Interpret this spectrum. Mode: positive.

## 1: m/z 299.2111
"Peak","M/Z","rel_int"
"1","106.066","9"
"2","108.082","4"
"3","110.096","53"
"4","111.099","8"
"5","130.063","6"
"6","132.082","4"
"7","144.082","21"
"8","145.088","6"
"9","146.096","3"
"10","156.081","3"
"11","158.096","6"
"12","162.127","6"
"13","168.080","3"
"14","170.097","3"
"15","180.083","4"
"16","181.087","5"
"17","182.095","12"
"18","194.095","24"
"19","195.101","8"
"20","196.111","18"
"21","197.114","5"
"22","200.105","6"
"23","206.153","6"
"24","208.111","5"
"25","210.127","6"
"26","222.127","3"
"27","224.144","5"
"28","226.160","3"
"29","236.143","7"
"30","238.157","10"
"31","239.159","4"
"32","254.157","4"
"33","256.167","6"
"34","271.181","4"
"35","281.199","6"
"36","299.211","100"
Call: Level 2: Geissoschizoline | C19H26N2O | [M+H]+ | CCC1CN2CCC34c5ccccc5NC3C(CO)C1CC24.
Assigned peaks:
  299.211 = C19H27N2O+ precursor
  281.199 = C19H25N2+ (loss of H2O)
  271.181 = C17H23N2O+ (loss of C2H4)
  256.167 = C17H22NO+ (loss of C2H5N)
  238.157 = C17H20N+ (loss of C2H7NO)
  236.143 = C17H18N+ (loss of C2H9NO)
  226.160 = C16H20N+ (loss of C3H7NO)
  224.144 = C16H18N+ (loss of C3H9NO)
  222.127 = C16H16N+ (loss of C3H11NO)
  210.127 = C15H16N+ (loss of C4H11NO)
  206.153 = C13H20NO+ (loss of C6H7N)
  200.105 = C13H14NO+ (loss of C6H13N)
  196.111 = C14H14N+
  182.095 = C13H12N+
  170.097 = C12H12N+
  168.080 = C12H10N+
  162.127 = C11H16N+
  158.096 = C11H12N+
  156.081 = C11H10N+
  146.096 = C10H12N+
  144.082 = C10H10N+
  132.082 = C9H10N+
  110.096 = C7H12N+
  108.082 = C7H10N+
  106.066 = C7H8N+

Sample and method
Method: LC-ESI-QTOF positive mode, C18, MS/MS 30/50/70 eV
Material: pure compound standard: Geissoschizoline
Extract: methanol
Run type: standard
Study: MetaboLights MTBLS142 - GNPS Collected tandem mass spectrometry data on monoterpene indole alkaloids from natural product chemistry research
Keywords: GNPS Metabolomics MetaboLights
